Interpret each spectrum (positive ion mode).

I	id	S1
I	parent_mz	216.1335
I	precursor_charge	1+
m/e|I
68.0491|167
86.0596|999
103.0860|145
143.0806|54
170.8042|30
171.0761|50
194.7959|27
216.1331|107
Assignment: Ion C9H18N3O3+, likely [M+H]+ of C9H17N3O3; structure open. Likely class: Carboxylic acids and derivatives. Observed at 8.3 min. CE 35.
Assigned peaks: 68.0491: C4H6N+ | 86.0596: C4H8NO+ | 103.0860: C4H11N2O+ | 143.0806: C6H11N2O2+ (loss of C3H7NO) | 171.0761: C7H11N2O3+ (loss of C2H7N) | 216.1331: C9H18N3O3+ precursor
Structure candidates for C9H17N3O3 [M+H]+, most likely first: 43% CCNC(=O)CNC(=O)C1CC(O)CN1 | 36% CN(C)C(=O)CNC(=O)C1CC(O)CN1 | 21% something else

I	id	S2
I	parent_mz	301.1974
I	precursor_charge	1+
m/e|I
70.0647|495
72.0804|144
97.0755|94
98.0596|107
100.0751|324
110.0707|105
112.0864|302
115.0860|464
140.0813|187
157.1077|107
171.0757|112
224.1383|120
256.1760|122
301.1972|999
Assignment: Ion C12H25N6O3+, likely [M+H]+ of C12H24N6O3; structure open. Observed at 8.3 min. CE 35.
Assigned peaks: 70.0647: C4H8N+ | 72.0804: C4H10N+ | 97.0755: C5H9N2+ | 98.0596: C5H8NO+ | 100.0751: C5H10NO+ | 110.0707: C5H8N3+ | 112.0864: C5H10N3+ | 115.0860: C5H11N2O+ | 140.0813: C6H10N3O+ | 157.1077: C6H13N4O+ | 171.0757: C7H11N2O3+ | 224.1383: C11H18N3O2+ (loss of CH7N3O) | 256.1760: C11H22N5O2+ (loss of CH3NO) | 301.1972: C12H25N6O3+ precursor

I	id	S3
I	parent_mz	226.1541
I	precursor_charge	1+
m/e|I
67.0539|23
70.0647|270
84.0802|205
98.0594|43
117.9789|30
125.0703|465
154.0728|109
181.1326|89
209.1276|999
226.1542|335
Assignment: Ion C11H20N3O2+, likely [M+H]+ of C11H19N3O2; structure open. Likely class: Carboxylic acids and derivatives. Observed at 8.4 min. CE 35.
Assigned peaks: 70.0647: C4H8N+ | 84.0802: C5H10N+ | 98.0594: C5H8NO+ | 125.0703: C6H9N2O+ | 154.0728: C7H10N2O2+• | 181.1326: C10H17N2O+ (loss of CH3NO) | 209.1276: C11H17N2O2+ (loss of NH3) | 226.1542: C11H20N3O2+ precursor
Structure candidates for C11H19N3O2 [M+H]+, most likely first: 30% NCCCCC1NC(=O)C2CCCN2C1=O | 70% something else

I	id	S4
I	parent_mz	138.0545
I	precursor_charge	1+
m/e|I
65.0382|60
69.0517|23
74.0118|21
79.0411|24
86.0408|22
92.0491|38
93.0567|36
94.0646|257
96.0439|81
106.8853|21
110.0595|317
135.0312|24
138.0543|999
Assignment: The ion is C7H8NO2+. Likely class: Pyridines and derivatives. Observed at 8.8 min. CE 35.
Assigned peaks: 65.0382: C5H5+ (loss of C2H3NO2) | 92.0491: C6H6N+ (loss of CH2O2) | 93.0567: C6H7N+• | 94.0646: C6H8N+ (loss of CO2) | 96.0439: C5H6NO+ (loss of C2H2O) | 110.0595: C6H8NO+ (loss of CO) | 138.0543: C7H8NO2+ precursor

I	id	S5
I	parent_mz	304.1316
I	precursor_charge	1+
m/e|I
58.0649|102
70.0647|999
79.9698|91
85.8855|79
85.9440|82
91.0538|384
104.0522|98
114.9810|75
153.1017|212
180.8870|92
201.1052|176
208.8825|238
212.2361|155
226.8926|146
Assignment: Ion C12H22N3O4S+, likely [M+H]+ of C12H21N3O4S; structure open. Likely class: Carboxylic acids and derivatives. Observed at 8.8 min. CE 35.
Assigned peaks: 58.0649: C3H8N+ | 70.0647: C4H8N+ | 91.0538: C7H7+ | 104.0522: C4H10NS+ | 153.1017: C8H13N2O+ | 201.1052: C9H17N2OS+
Structure candidates for C12H21N3O4S [M+H]+, most likely first: 50% Pro-Met-Gly, CSCCC(NC(=O)C1CCCN1)C(=O)NCC(=O)O | 50% something else

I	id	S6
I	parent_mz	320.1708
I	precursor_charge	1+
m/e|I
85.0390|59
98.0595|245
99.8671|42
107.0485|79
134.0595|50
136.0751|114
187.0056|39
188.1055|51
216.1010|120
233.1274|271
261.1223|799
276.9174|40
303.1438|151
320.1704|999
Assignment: Ion C15H22N5O3+, likely [M+H]+ of C15H21N5O3; structure open. Observed at 8.7 min. CE 35.
Assigned peaks: 85.0390: C3H5N2O+ | 98.0595: C5H8NO+ | 107.0485: C7H7O+ | 134.0595: C8H8NO+ | 136.0751: C8H10NO+ | 188.1055: C12H14NO+ | 216.1010: C13H14NO2+ | 233.1274: C13H17N2O2+ (loss of C2H5N3O) | 261.1223: C14H17N2O3+ (loss of CH5N3) | 303.1438: C15H19N4O3+ (loss of NH3) | 320.1704: C15H22N5O3+ precursor
Structure candidates for C15H21N5O3 [M+H]+, most likely first: 45% N=C(N)NCCCC1NC(=O)C(Cc2ccc(O)cc2)NC1=O | 55% something else

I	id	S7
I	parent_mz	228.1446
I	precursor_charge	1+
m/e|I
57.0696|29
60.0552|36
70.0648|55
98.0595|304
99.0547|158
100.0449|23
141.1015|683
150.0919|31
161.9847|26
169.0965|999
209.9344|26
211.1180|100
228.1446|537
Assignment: Ion C9H18N5O2+, likely [M+H]+ of C9H17N5O2; structure open. Likely class: Carboxylic acids and derivatives. Observed at 8.8 min. CE 35.
Assigned peaks: 70.0648: C4H8N+ | 98.0595: C5H8NO+ | 99.0547: C4H7N2O+ | 141.1015: C7H13N2O+ (loss of C2H5N3O) | 169.0965: C8H13N2O2+ (loss of CH5N3) | 211.1180: C9H15N4O2+ (loss of NH3) | 228.1446: C9H18N5O2+ precursor
Structure candidates for C9H17N5O2 [M+H]+, most likely first: 15% CC1NC(=O)C(CCCNC(=N)N)NC1=O (in silico) | 85% something else

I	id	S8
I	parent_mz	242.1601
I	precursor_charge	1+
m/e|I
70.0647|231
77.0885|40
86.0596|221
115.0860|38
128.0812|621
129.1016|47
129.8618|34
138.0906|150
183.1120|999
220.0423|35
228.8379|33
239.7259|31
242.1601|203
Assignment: Ion C10H20N5O2+, likely [M+H]+ of C10H19N5O2; structure open. Likely class: Carboxylic acids and derivatives. Observed at 8.3 min. CE 35.
Assigned peaks: 70.0647: C4H8N+ | 86.0596: C4H8NO+ | 128.0812: C5H10N3O+ | 129.1016: C6H13N2O+ | 138.0906: C8H12NO+ | 183.1120: C9H15N2O2+ (loss of CH5N3) | 242.1601: C10H20N5O2+ precursor
Structure candidates for C10H19N5O2 [M+H]+, most likely first: 15% NC(=O)C1CCCN1C(=O)CCCN=C(N)N (in silico) | 4% NC(N)=NCCCC(=O)NC(=O)C1CCCN1 (in silico) | 3% NC(N)=NCCCC(=O)NC1CCCNC1=O (in silico) | 78% something else

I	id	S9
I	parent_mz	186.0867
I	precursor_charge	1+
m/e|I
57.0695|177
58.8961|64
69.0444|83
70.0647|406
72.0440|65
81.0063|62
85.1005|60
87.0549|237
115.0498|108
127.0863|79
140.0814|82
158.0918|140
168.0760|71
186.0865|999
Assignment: The ion is C7H12N3O3+. Observed at 8.8 min. CE 35.
Assigned peaks: 57.0695: C4H9+ | 69.0444: C3H5N2+ | 70.0647: C4H8N+ | 72.0440: C3H6NO+ | 87.0549: C3H7N2O+ (loss of C4H5NO2) | 115.0498: C4H7N2O2+ (loss of C3H5NO) | 127.0863: C6H11N2O+ (loss of CHNO2) | 140.0814: C6H10N3O+ (loss of CH2O2) | 158.0918: C6H12N3O2+ (loss of CO) | 168.0760: C7H10N3O2+ (loss of H2O) | 186.0865: C7H12N3O3+ precursor

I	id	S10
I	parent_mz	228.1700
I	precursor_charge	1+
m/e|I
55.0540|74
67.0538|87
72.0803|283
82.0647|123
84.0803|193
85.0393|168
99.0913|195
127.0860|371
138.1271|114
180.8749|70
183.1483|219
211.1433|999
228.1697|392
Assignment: The ion is C11H22N3O2+. Likely class: Carboxylic acids and derivatives. Observed at 8.3 min. CE 35.
Assigned peaks: 55.0540: C4H7+ | 67.0538: C5H7+ | 72.0803: C4H10N+ | 82.0647: C5H8N+ | 84.0803: C5H10N+ | 85.0393: C3H5N2O+ | 99.0913: C5H11N2+ | 127.0860: C6H11N2O+ | 138.1271: C9H16N+ (loss of C2H6N2O2) | 183.1483: C10H19N2O+ (loss of CH3NO) | 211.1433: C11H19N2O2+ (loss of NH3) | 228.1697: C11H22N3O2+ precursor
Structure candidates for C11H21N3O2 [M+H]+, most likely first: 10% 3-(4-aminobutyl)-6-propan-2-ylpiperazine-2,5-dione, CC(C)C1NC(=O)C(CCCCN)NC1=O (in silico) | 90% something else

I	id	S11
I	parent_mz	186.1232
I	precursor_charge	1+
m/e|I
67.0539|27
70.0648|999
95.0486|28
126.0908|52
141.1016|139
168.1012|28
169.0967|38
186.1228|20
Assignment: The ion is C8H16N3O2+. Likely class: Carboxylic acids and derivatives. Observed at 8.3 min. CE 35.
Assigned peaks: 70.0648: C4H8N+ | 126.0908: C7H12NO+ (loss of CH4N2O) | 141.1016: C7H13N2O+ (loss of CH3NO) | 186.1228: C8H16N3O2+ precursor

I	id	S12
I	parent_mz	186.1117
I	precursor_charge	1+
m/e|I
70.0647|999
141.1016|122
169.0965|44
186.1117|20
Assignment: Ion C9H16NO3+, likely [M+H]+ of C9H15NO3; structure open. Observed at 8.3 min. CE 35.
Assigned peaks: 70.0647: C4H8N+ | 186.1117: C9H16NO3+ precursor

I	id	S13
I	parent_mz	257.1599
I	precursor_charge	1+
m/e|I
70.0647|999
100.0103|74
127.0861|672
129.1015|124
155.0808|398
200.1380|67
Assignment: Ion C11H21N4O3+, likely [M+H]+ of C11H20N4O3; structure open. Observed at 8.8 min. CE 35.
Assigned peaks: 70.0647: C4H8N+ | 127.0861: C6H11N2O+ | 129.1015: C6H13N2O+ | 155.0808: C7H11N2O2+ | 200.1380: C9H18N3O2+ (loss of C2H3NO)
Structure candidates for C11H20N4O3 [M+H]+, most likely first: 10% CNC(=O)C(C)NC(=O)C1CCCN1C(=O)CN (in silico) | 90% something else

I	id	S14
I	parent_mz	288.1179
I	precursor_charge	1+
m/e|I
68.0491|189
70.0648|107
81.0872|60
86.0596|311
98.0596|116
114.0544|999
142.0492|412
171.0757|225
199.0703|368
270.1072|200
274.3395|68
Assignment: Ion C11H18N3O6+, likely [M+H]+ of C11H17N3O6; structure open. Likely class: Carboxylic acids and derivatives. Observed at 8.7 min. CE 35.
Assigned peaks: 68.0491: C4H6N+ | 70.0648: C4H8N+ | 86.0596: C4H8NO+ | 98.0596: C5H8NO+ | 114.0544: C5H8NO2+ | 142.0492: C6H8NO3+ | 171.0757: C7H11N2O3+ | 199.0703: C8H11N2O4+ (loss of C3H7NO2) | 270.1072: C11H16N3O5+ (loss of H2O)

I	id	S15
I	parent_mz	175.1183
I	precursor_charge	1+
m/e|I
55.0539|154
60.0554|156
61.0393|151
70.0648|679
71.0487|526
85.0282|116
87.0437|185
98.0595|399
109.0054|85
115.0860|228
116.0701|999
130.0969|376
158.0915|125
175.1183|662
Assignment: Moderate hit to Arginine, N(CCCC(N)C(=O)O)C(=N)N; C6H14N4O2 as [M+H]+. The formula is firmer than the structure. Compound class: Organic acids and derivatives > Carboxylic acids and derivatives. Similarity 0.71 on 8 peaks. Observed at 8.8 min. CE 35.
Assigned peaks: 70.0648: C4H8N+ | 71.0487: C4H7O+ | 98.0595: C5H8NO+ (loss of CH7N3O) | 115.0860: C5H11N2O+ (loss of CH4N2O) | 116.0701: C5H10NO2+ (loss of CH5N3) | 130.0969: C5H12N3O+ (loss of CH3NO) | 158.0915: C6H12N3O2+ (loss of NH3) | 175.1183: C6H15N4O2+ precursor

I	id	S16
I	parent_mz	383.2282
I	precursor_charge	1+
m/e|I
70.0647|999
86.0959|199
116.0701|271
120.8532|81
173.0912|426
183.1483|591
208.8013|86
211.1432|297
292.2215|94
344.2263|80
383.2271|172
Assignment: Ion C18H31N4O5+, likely [M+H]+ of C18H30N4O5; structure open. Likely class: Polypeptides. Observed at 8.7 min. CE 35.
Assigned peaks: 70.0647: C4H8N+ | 86.0959: C5H12N+ | 116.0701: C5H10NO2+ | 173.0912: C7H13N2O3+ | 183.1483: C10H19N2O+ | 211.1432: C11H19N2O2+ | 383.2271: C18H31N4O5+ precursor
Structure candidates for C18H30N4O5 [M+H]+, most likely first: 7% CCC(C)C(NC(=O)C1CCCN1)C(=O)NCC(=O)N1CCCC1C(=O)O (in silico) | 6% CC(C)CC(NC(=O)C1CCCN1)C(=O)NCC(=O)N1CCCC1C(=O)O (in silico) | 87% something else

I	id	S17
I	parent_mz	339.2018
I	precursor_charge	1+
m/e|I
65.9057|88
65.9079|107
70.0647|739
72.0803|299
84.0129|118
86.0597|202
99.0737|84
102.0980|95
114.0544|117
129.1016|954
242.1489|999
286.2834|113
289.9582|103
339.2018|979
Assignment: Ion C16H27N4O4+, likely [M+H]+ of C16H26N4O4; structure open. Likely class: Carboxylic acids and derivatives. Observed at 8.7 min. CE 35.
Assigned peaks: 70.0647: C4H8N+ | 72.0803: C4H10N+ | 86.0597: C4H8NO+ | 114.0544: C5H8NO2+ | 129.1016: C6H13N2O+ | 242.1489: C11H20N3O3+ (loss of C5H7NO) | 339.2018: C16H27N4O4+ precursor

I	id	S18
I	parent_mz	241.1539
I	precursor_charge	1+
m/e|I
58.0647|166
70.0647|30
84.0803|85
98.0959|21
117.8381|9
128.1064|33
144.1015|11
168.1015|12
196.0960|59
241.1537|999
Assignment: The ion is C12H21N2O3+. Likely class: Carboxylic acids and derivatives. Observed at 8.7 min. CE 35.
Assigned peaks: 58.0647: C3H8N+ | 70.0647: C4H8N+ | 84.0803: C5H10N+ | 98.0959: C6H12N+ | 128.1064: C7H14NO+ | 144.1015: C7H14NO2+ (loss of C5H7NO) | 168.1015: C9H14NO2+ (loss of C3H7NO) | 196.0960: C10H14NO3+ (loss of C2H7N) | 241.1537: C12H21N2O3+ precursor
Structure candidates, most likely first: 30% N,N-dimethyl-prolyl-proline, C[N+]1(C)CCCC1C(=O)N1CCCC1C(=O)O as [M]+ | 3% CN(C)CCC=CC(=O)N1CCCC1C(=O)O as [M+H]+ (in silico) | 67% something else

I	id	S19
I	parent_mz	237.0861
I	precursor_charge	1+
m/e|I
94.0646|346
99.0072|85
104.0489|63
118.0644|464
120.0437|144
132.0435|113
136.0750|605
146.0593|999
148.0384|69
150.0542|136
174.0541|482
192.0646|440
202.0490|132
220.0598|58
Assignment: C11H12N2O4, seen as [M+H]+. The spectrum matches Formylkynurenine, NC(CC(=O)c1ccccc1NC=O)C(=O)O (MSI level 2). Class: Organic oxygen compounds > Organooxygen compounds. Observed at 8.8 min. CE 35.
Assigned peaks: 94.0646: C6H8N+ | 99.0072: C4H3O3+ | 104.0489: C7H6N+ | 118.0644: C8H8N+ | 120.0437: C7H6NO+ | 132.0435: C8H6NO+ | 136.0750: C8H10NO+ | 146.0593: C9H8NO+ (loss of C2H5NO3) | 148.0384: C8H6NO2+ (loss of C3H7NO2) | 150.0542: C8H8NO2+ (loss of C3H5NO2) | 174.0541: C10H8NO2+ (loss of CH5NO2) | 192.0646: C10H10NO3+ (loss of CH3NO) | 202.0490: C11H8NO3+ (loss of H2O + NH3) | 220.0598: C11H10NO4+ (loss of NH3)

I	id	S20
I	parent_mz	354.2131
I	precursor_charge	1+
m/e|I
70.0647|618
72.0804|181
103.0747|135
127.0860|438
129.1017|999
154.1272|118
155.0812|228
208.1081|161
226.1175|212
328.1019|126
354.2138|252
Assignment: Ion C16H28N5O4+, likely [M+H]+ of C16H27N5O4; structure open. Observed at 8.5 min. CE 35.
Assigned peaks: 70.0647: C4H8N+ | 72.0804: C4H10N+ | 103.0747: C5H11O2+ | 127.0860: C6H11N2O+ | 129.1017: C6H13N2O+ | 155.0812: C7H11N2O2+ | 208.1081: C12H16O3+• | 226.1175: C10H16N3O3+ | 354.2138: C16H28N5O4+ precursor
Structure candidates for C16H27N5O4 [M+H]+, most likely first: 9% CC(NC(=O)C1CCCN1C(=O)CN)C(=O)NCC(=O)N1CCCC1 (in silico) | 3% CNC(=O)C1CCCN1C(=O)C(C)NC(=O)C1CCCN1C(=O)CN (in silico) | 88% something else

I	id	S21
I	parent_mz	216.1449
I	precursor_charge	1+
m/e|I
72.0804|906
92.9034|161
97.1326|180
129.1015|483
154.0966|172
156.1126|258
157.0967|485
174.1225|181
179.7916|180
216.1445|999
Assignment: Ion C8H18N5O2+, likely [M+H]+ of C8H17N5O2; structure open. Likely class: Carboxylic acids and derivatives. Observed at 8.5 min. CE 35.
Assigned peaks: 72.0804: C4H10N+ | 129.1015: C6H13N2O+ (loss of C2H5N3O) | 154.0966: C7H12N3O+ (loss of CH6N2O) | 156.1126: C7H14N3O+ (loss of CH4N2O) | 157.0967: C7H13N2O2+ (loss of CH5N3) | 174.1225: C7H16N3O2+ (loss of CH2N2) | 216.1445: C8H18N5O2+ precursor
Structure candidates for C8H17N5O2 [M+H]+, most likely first: 12% N-[4-(diaminomethylideneamino)butyl]-2-formamidoacetamide, NC(N)=NCCCCNC(=O)CNC=O | 3% NCC(=O)NC(C=O)CCCN=C(N)N | 85% something else

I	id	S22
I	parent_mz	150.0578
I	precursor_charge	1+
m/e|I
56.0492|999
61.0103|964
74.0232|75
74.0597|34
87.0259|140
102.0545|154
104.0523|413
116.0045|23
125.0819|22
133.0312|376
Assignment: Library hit: Methionine; C5H11NO2S; [M+H]+; C(N)(CCSC)C(=O)O. Class: Carboxylic acids and derivatives. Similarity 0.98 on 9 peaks. Observed at 8.8 min. CE 35.
Assigned peaks: 56.0492: C3H6N+ (loss of C2H6O2S) | 61.0103: C2H5S+ (loss of C3H7NO2) | 74.0232: C2H4NO2+ (loss of C3H8S) | 74.0597: C3H8NO+ (loss of C2H4OS) | 87.0259: C4H7S+ (loss of CH5NO2) | 102.0545: C4H8NO2+ (loss of CH4S) | 104.0523: C4H10NS+ (loss of CH2O2) | 133.0312: C5H9O2S+ (loss of NH3)

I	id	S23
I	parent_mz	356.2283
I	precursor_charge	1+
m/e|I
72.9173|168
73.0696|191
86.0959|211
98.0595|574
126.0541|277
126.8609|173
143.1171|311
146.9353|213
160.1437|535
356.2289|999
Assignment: The ion is C16H30N5O4+. Another ion of the same compound would help confirm this. Observed at 8.7 min. CE 35.
Assigned peaks: 86.0959: C5H12N+ | 98.0595: C5H8NO+ | 126.0541: C6H8NO2+ | 143.1171: C7H15N2O+ | 160.1437: C7H18N3O+ | 356.2289: C16H30N5O4+ precursor

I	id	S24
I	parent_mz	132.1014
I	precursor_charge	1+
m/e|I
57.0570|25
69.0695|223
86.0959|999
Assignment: The ion is C6H14NO2+. Likely class: Carboxylic acids and derivatives. Observed at 8.4 min. CE 35.
Assigned peaks: 69.0695: C5H9+ (loss of CH5NO2) | 86.0959: C5H12N+ (loss of CH2O2)

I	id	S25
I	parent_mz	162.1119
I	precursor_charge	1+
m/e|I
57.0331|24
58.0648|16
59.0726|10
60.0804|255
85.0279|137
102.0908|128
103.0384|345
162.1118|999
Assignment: The ion is C7H16NO3+. Likely class: Organonitrogen compounds. Observed at 8.6 min. CE 35.
Assigned peaks: 57.0331: C3H5O+ | 58.0648: C3H8N+ | 60.0804: C3H10N+ | 85.0279: C4H5O2+ (loss of C3H11NO) | 102.0908: C5H12NO+ (loss of C2H4O2) | 103.0384: C4H7O3+ (loss of C3H9N) | 162.1118: C7H16NO3+ precursor

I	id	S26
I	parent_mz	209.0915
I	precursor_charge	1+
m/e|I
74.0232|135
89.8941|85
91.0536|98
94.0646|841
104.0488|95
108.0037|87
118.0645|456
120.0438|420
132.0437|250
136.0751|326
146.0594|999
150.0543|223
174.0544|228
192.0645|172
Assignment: [M+H]+ of Kynurenine (C10H12N2O3); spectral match. Nc1ccccc1C(=O)CC(N)C(=O)O. Class: Organooxygen compounds. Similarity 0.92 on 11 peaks. Observed at 8.3 min. CE 35.
Assigned peaks: 74.0232: C2H4NO2+ | 94.0646: C6H8N+ | 104.0488: C7H6N+ | 118.0645: C8H8N+ (loss of C2H5NO3) | 120.0438: C7H6NO+ (loss of C3H7NO2) | 132.0437: C8H6NO+ (loss of C2H7NO2) | 136.0751: C8H10NO+ (loss of C2H3NO2) | 146.0594: C9H8NO+ (loss of CH5NO2) | 150.0543: C8H8NO2+ (loss of C2H5NO) | 174.0544: C10H8NO2+ (loss of H2O + NH3) | 192.0645: C10H10NO3+ (loss of NH3)

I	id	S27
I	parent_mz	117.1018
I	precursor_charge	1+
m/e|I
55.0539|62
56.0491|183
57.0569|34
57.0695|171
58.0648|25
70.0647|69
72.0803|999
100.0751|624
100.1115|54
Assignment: The ion is C5H13N2O+. Observed at 8.7 min. CE 35.
Assigned peaks: 55.0539: C4H7+ (loss of CH6N2O) | 56.0491: C3H6N+ (loss of C2H7NO) | 57.0695: C4H9+ (loss of CH4N2O) | 70.0647: C4H8N+ (loss of CH5NO) | 72.0803: C4H10N+ (loss of CH3NO) | 100.0751: C5H10NO+ (loss of NH3)
Structure candidates for C5H12N2O [M+H]+, most likely first: 13% N-(4-aminobutyl)formamide, NCCCCNC=O (in silico) | 87% something else

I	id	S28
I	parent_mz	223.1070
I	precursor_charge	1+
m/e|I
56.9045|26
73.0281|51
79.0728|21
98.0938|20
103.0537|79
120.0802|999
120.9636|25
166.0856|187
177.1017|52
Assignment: [M+H]+ of C11H14N2O3: Glycyl-phenylalanine, NCC(=O)NC(Cc1ccccc1)C(=O)O, or an isomer much like it. Likely class: Carboxylic acids and derivatives. Observed at 8.8 min. CE 35.
Assigned peaks: 73.0281: C3H5O2+ | 103.0537: C8H7+ | 120.0802: C8H10N+ | 166.0856: C9H12NO2+ (loss of C2H3NO) | 177.1017: C10H13N2O+ (loss of CH2O2)
Structure candidates for C11H14N2O3 [M+H]+, most likely first: 92% Glycyl-phenylalanine, NCC(=O)NC(Cc1ccccc1)C(=O)O | 8% something else

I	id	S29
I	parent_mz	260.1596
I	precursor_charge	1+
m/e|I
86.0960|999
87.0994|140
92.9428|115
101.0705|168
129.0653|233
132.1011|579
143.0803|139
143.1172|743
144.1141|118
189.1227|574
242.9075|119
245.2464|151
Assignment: Ion C11H22N3O4+, likely [M+H]+ of C11H21N3O4; structure open. Likely class: Polypeptides. Observed at 8.8 min. CE 35.
Assigned peaks: 86.0960: C5H12N+ | 101.0705: C4H9N2O+ | 129.0653: C5H9N2O2+ | 132.1011: C6H14NO2+ | 143.0803: C6H11N2O2+ | 143.1172: C7H15N2O+ | 189.1227: C8H17N2O3+ (loss of C3H5NO)
Structure candidates for C11H21N3O4 [M+H]+, most likely first: 45% Ala-Gly-Leu, CC(C)CC(NC(=O)CNC(=O)C(C)N)C(=O)O | 7% Ala-Gly-Ile, CCC(C)C(NC(=O)CNC(=O)C(C)N)C(=O)O | 48% something else

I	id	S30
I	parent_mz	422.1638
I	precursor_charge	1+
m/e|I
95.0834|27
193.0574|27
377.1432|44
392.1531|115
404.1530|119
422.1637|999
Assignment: The ion is best explained as C17H28NO11+. Observed at 8.8 min. CE 35.
Assigned peaks: 377.1432: C16H25O10+ (loss of CH3NO) | 392.1531: C16H26NO10+ (loss of CH2O) | 404.1530: C17H26NO10+ (loss of H2O) | 422.1637: C17H28NO11+ precursor

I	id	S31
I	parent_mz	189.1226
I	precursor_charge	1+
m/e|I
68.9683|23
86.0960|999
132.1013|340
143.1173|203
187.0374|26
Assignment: Ion C8H17N2O3+, likely [M+H]+ of C8H16N2O3; structure open. Likely class: Carboxylic acids and derivatives. Observed at 8.6 min. CE 35.
Assigned peaks: 86.0960: C5H12N+ | 132.1013: C6H14NO2+ (loss of C2H3NO) | 143.1173: C7H15N2O+ (loss of CH2O2)
Structure candidates for C8H16N2O3 [M+H]+, most likely first: 16% Gly-Ile, CCC(C)C(NC(=O)CN)C(=O)O | 12% Gly-Leu, CC(C)CC(NC(=O)CN)C(=O)O | 72% something else

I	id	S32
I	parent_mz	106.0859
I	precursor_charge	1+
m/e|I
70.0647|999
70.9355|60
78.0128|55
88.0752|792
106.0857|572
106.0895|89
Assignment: Ion C4H12NO2+, likely [M+H]+ of C4H11NO2; structure open. Observed at 8.4 min. CE 35.
Assigned peaks: 70.0647: C4H8N+ (loss of 2 H2O) | 88.0752: C4H10NO+ (loss of H2O) | 106.0857: C4H12NO2+ precursor
Structure candidates for C4H11NO2 [M+H]+, most likely first: 41% Diethanolamine, OCCNCCO | 59% something else

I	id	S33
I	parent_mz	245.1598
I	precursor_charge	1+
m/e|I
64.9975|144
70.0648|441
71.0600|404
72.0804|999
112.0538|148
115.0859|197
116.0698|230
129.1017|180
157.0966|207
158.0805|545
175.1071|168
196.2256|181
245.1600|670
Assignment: Ion C10H21N4O3+, likely [M+H]+ of C10H20N4O3; structure open. Likely class: Carboxylic acids and derivatives. Observed at 8.7 min. CE 35.
Assigned peaks: 70.0648: C4H8N+ | 71.0600: C3H7N2+ | 72.0804: C4H10N+ | 115.0859: C5H11N2O+ | 116.0698: C5H10NO2+ | 129.1017: C6H13N2O+ | 157.0966: C7H13N2O2+ (loss of C3H8N2O) | 158.0805: C7H12NO3+ (loss of C3H9N3) | 175.1071: C7H15N2O3+ (loss of C3H6N2) | 245.1600: C10H21N4O3+ precursor
Structure candidates for C10H20N4O3 [M+H]+, most likely first: 22% CN=C(NC)NCCCC(NC(C)=O)C(=O)O (in silico) | 78% something else

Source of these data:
Source: Homo sapiens
MS platform: Obitrap ID-X Tribrid
Method: HILIC, positive ESI, metabolomics
Decomposition stage: Fresh
Time: 2-10 days (fresh, pre-placement)
Clinical group: deceased body donor
Material: tibial bone
Title: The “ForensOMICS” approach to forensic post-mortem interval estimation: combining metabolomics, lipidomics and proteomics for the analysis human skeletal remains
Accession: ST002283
